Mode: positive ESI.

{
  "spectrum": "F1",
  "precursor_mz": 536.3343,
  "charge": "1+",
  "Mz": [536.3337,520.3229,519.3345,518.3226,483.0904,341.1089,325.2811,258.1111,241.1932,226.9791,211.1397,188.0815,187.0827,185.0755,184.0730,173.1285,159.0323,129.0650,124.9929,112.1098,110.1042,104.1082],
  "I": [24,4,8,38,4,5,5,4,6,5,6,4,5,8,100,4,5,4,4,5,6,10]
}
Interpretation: Ion C26H51NO8P+, likely [M+H]+ of C26H50NO8P; structure open. Likely class: Glycerophospholipids. Estimated probability 0.97. RT 362 s.
Assigned peaks: m/z 536.3337 C26H51NO8P+ (precursor) | m/z 518.3226 C26H49NO7P+ (loss of H2O) | m/z 258.1111 C15H16NO3+

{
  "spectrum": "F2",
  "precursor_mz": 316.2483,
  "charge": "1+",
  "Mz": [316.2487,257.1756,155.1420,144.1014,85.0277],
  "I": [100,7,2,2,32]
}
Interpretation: Lipid: CAR 10:0 (C17H33NO4, [M+H]+). Branching and the place of the chain on the backbone are not determined. RT 333 s.
Assigned peaks: m/z 316.2487 C17H34NO4+ (precursor) | m/z 155.1420 C10H19O+ (loss of C7H15NO3) | m/z 144.1014 C7H14NO2+ (loss of C10H20O2) | m/z 85.0277 C4H5O2+

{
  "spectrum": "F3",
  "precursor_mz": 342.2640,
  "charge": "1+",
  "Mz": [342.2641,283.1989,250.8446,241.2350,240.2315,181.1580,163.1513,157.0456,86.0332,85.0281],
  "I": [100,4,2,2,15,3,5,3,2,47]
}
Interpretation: Ion formula C19H36NO4+; adduct and structure open. Likely class: Fatty Acyls. Estimated probability 0.99. RT 358 s.
Assigned peaks: m/z 342.2641 C19H36NO4+ (precursor) | m/z 240.2315 C15H30NO+ (loss of C4H6O3) | m/z 181.1580 C12H21O+ (loss of C7H15NO3) | m/z 85.0281 C4H5O2+

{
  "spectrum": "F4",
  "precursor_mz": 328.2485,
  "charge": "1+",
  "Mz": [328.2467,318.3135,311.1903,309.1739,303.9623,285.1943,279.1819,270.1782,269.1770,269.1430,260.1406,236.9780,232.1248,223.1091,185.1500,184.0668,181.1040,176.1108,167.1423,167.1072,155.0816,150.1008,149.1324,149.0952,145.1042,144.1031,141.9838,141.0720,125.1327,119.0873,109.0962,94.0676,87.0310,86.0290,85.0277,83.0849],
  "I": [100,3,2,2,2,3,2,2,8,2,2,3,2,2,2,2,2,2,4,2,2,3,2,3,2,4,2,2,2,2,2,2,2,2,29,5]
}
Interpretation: Ion formula C18H34NO4+; adduct and structure open. Likely class: Fatty Acyls. Estimated probability 0.95. RT 330 s.
Assigned peaks: m/z 328.2467 C18H34NO4+ (precursor) | m/z 167.1423 C11H19O+ (loss of C7H15NO3) | m/z 167.1072 C10H15O2+ (loss of C8H19NO2) | m/z 149.1324 C11H17+ (loss of C7H17NO4) | m/z 149.0952 C10H13O+ (loss of C8H21NO3) | m/z 125.1327 C9H17+ | m/z 85.0277 C4H5O2+ | m/z 83.0849 C6H11+

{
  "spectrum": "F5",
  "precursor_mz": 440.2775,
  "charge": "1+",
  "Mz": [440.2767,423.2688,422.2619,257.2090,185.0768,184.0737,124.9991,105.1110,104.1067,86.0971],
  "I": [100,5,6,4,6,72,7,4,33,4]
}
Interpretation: Fragments are those of a lysophosphatidylcholine. Mass fits LPC 12:0, C20H42NO7P, as [M+H]+. RT 371 s.
Assigned peaks: m/z 440.2767 C20H43NO7P+ (precursor) | m/z 124.9991 C2H6O4P+ | m/z 104.1067 C5H14NO+ | m/z 86.0971 C5H12N+

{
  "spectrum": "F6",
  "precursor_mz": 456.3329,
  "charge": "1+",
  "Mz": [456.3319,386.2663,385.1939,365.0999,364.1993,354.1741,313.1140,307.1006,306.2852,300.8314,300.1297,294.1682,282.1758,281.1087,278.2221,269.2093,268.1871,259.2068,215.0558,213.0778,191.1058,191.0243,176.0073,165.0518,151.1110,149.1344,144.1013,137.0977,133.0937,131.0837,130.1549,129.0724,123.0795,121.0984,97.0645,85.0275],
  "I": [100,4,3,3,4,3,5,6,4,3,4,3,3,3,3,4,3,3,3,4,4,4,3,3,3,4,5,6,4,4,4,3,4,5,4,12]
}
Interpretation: acylcarnitine; CAR 18:2;O2; C25H45NO6; [M+H]+. RT 378 s.
Assigned peaks: m/z 456.3319 C25H46NO6+ (precursor) | m/z 191.1058 C12H15O2+ | m/z 151.1110 C10H15O+ | m/z 144.1013 C7H14NO2+ | m/z 123.0795 C8H11O+ | m/z 97.0645 C6H9O+ | m/z 85.0275 C4H5O2+

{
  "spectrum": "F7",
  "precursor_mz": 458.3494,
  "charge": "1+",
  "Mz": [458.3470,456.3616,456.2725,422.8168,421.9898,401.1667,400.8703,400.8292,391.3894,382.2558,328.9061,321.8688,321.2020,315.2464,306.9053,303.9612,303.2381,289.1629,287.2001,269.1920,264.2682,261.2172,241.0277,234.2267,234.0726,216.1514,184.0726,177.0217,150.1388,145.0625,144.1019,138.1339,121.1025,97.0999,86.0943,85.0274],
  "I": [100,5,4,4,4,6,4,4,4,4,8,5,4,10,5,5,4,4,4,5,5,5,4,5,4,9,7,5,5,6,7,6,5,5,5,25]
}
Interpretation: Lipid: CAR 18:1;O2 (C25H47NO6, [M+H]+). The places of the oxygens and of any double bond are not determined. RT 398 s.
Assigned peaks: m/z 458.3470 C25H48NO6+ (precursor) | m/z 289.1629 C14H25O6+ (loss of C11H23N) | m/z 264.2682 C18H34N+ (loss of C7H14O6) | m/z 216.1514 C15H20O+• | m/z 144.1019 C7H14NO2+ | m/z 85.0274 C4H5O2+

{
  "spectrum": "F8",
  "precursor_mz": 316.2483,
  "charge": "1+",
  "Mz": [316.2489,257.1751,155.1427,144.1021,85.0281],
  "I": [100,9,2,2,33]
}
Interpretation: acylcarnitine; CAR 10:0; C17H33NO4; [M+H]+. The spectrum gives chain length, not branching or attachment site. RT 332 s.
Assigned peaks: m/z 316.2489 C17H34NO4+ (precursor) | m/z 257.1751 C14H25O4+ (loss of C3H9N) | m/z 155.1427 C10H19O+ (loss of C7H15NO3) | m/z 144.1021 C7H14NO2+ (loss of C10H20O2) | m/z 85.0281 C4H5O2+

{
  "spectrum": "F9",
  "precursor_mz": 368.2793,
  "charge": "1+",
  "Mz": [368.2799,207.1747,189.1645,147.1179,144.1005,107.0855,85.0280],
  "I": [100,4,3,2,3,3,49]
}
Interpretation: [M+H]+ of CAR 14:2, C21H37NO4 (rule-based lipid annotation). RT 385 s.
Assigned peaks: m/z 368.2799 C21H38NO4+ (precursor) | m/z 207.1747 C14H23O+ (loss of C7H15NO3) | m/z 107.0855 C8H11+ | m/z 85.0280 C4H5O2+

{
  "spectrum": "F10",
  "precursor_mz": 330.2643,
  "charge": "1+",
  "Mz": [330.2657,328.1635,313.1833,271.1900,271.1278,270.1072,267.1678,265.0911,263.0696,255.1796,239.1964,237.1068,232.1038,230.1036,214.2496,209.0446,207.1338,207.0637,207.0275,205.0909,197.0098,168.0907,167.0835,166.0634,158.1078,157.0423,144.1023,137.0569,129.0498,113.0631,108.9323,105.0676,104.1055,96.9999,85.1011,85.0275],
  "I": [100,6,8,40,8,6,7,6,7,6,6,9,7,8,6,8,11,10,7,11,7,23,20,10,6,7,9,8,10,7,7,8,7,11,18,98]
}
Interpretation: Lipid: CAR 11:0 (C18H35NO4, [M+H]+). The spectrum gives chain length, not branching or attachment site. RT 349 s.
Assigned peaks: m/z 330.2657 C18H36NO4+ (precursor) | m/z 271.1900 C15H27O4+ (loss of C3H9N) | m/z 144.1023 C7H14NO2+ (loss of C11H22O2) | m/z 85.1011 C6H13+ | m/z 85.0275 C4H5O2+

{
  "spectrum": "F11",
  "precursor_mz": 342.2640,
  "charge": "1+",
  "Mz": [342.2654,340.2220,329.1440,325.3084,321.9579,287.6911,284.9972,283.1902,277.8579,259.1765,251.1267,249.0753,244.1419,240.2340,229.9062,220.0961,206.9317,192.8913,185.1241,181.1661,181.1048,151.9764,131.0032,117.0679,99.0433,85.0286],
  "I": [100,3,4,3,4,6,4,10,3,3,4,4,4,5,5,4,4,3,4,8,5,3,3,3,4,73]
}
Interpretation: acylcarnitine; CAR 12:1; C19H35NO4; [M+H]+. RT 356 s.
Assigned peaks: m/z 342.2654 C19H36NO4+ (precursor) | m/z 283.1902 C16H27O4+ (loss of C3H9N) | m/z 99.0433 C5H7O2+ | m/z 85.0286 C4H5O2+

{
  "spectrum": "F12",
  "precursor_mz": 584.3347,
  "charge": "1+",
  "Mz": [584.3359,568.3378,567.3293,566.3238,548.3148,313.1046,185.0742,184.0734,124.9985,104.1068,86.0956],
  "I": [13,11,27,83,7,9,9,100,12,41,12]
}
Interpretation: Ion C30H51NO8P+, likely [M+H]+ of C30H50NO8P; structure open. Likely class: Glycerophospholipids. Estimated probability 0.94. RT 378 s.
Assigned peaks: m/z 584.3359 C30H51NO8P+ (precursor) | m/z 566.3238 C30H49NO7P+ (loss of H2O) | m/z 548.3148 C30H47NO6P+ (loss of 2 H2O) | m/z 313.1046 C11H22O8P+ | m/z 104.1068 C5H14NO+ | m/z 86.0956 C5H12N+

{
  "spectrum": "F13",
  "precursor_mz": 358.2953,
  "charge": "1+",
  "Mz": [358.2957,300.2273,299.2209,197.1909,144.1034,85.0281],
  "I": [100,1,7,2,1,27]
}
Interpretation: Ion formula C20H40NO4+; adduct and structure open. Likely class: Fatty Acyls. Estimated probability 1.00. RT 405 s.
Assigned peaks: m/z 358.2957 C20H40NO4+ (precursor) | m/z 299.2209 C17H31O4+ (loss of C3H9N) | m/z 85.0281 C4H5O2+

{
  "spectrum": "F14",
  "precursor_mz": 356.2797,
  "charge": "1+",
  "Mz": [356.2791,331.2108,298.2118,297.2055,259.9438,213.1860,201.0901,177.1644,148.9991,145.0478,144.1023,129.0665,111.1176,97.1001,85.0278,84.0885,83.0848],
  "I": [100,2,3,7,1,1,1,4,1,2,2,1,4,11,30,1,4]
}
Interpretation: Level 3: CAR 13:1 | C20H37NO4 | [M+H]+. RT 387 s.
Assigned peaks: m/z 356.2791 C20H38NO4+ (precursor) | m/z 297.2055 C17H29O4+ (loss of C3H9N) | m/z 177.1644 C13H21+ (loss of C7H17NO4) | m/z 144.1023 C7H14NO2+ | m/z 111.1176 C8H15+ | m/z 97.1001 C7H13+ | m/z 85.0278 C4H5O2+ | m/z 83.0848 C6H11+

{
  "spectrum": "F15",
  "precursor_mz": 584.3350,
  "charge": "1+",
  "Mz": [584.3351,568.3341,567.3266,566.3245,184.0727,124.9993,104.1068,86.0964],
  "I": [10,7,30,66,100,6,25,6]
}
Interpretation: Ion C30H51NO8P+, likely [M+H]+ of C30H50NO8P; structure open. Likely class: Glycerophospholipids. Estimated probability 0.95. RT 380 s.
Assigned peaks: m/z 584.3351 C30H51NO8P+ (precursor) | m/z 566.3245 C30H49NO7P+ (loss of H2O) | m/z 124.9993 C2H6O4P+ | m/z 104.1068 C5H14NO+ | m/z 86.0964 C5H12N+

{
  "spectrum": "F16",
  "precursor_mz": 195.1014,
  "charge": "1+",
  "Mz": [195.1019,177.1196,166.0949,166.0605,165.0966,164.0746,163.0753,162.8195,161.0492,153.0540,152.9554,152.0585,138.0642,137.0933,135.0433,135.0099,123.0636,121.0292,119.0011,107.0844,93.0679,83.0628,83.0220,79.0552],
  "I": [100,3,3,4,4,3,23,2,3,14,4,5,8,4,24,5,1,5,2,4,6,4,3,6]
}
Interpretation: Ion formula C11H15O3+; adduct and structure open. Estimated probability 0.98. RT 375 s.
Assigned peaks: m/z 195.1019 C11H15O3+ (precursor) | m/z 163.0753 C10H11O2+ (loss of CH4O) | m/z 153.0540 C8H9O3+ (loss of C3H6) | m/z 135.0433 C8H7O2+ (loss of C3H8O) | m/z 121.0292 C7H5O2+ (loss of C4H10O) | m/z 107.0844 C8H11+ (loss of C3H4O3)

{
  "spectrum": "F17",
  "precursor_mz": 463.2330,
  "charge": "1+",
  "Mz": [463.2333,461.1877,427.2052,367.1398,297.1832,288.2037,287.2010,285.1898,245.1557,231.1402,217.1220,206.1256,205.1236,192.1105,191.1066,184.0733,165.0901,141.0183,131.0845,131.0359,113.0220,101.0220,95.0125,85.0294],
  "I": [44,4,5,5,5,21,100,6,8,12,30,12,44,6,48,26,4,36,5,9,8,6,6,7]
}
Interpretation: Ion formula C25H35O8+; adduct and structure open. Estimated probability 0.98. RT 383 s.
Assigned peaks: m/z 463.2333 C25H35O8+ (precursor) | m/z 297.1832 C20H25O2+ (loss of C5H10O6) | m/z 287.2010 C19H27O2+ (loss of C6H8O6) | m/z 217.1220 C14H17O2+ | m/z 191.1066 C12H15O2+ | m/z 165.0901 C10H13O2+ | m/z 141.0183 C6H5O4+ | m/z 131.0845 C10H11+ | m/z 95.0125 C5H3O2+

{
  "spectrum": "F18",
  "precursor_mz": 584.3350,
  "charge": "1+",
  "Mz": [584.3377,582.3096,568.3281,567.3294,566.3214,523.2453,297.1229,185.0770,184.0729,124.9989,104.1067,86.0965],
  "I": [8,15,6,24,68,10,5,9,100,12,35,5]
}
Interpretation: Ion C30H51NO8P+, likely [M+H]+ of C30H50NO8P; structure open. Likely class: Glycerophospholipids. Estimated probability 0.94. RT 373 s.
Assigned peaks: m/z 584.3377 C30H51NO8P+ (precursor) | m/z 567.3294 C30H50NO7P+• | m/z 566.3214 C30H49NO7P+ (loss of H2O) | m/z 124.9989 C2H6O4P+ | m/z 104.1067 C5H14NO+ | m/z 86.0965 C5H12N+

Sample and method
Organism: Homo sapiens
Mass spectrometer: maXis 4G
Preparation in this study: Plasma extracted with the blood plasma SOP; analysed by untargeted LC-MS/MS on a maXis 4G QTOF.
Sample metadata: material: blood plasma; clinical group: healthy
Dataset: Nobel twin study blood plasma
Keywords: blood, serum, twins, NAFLD, Cirrhosis
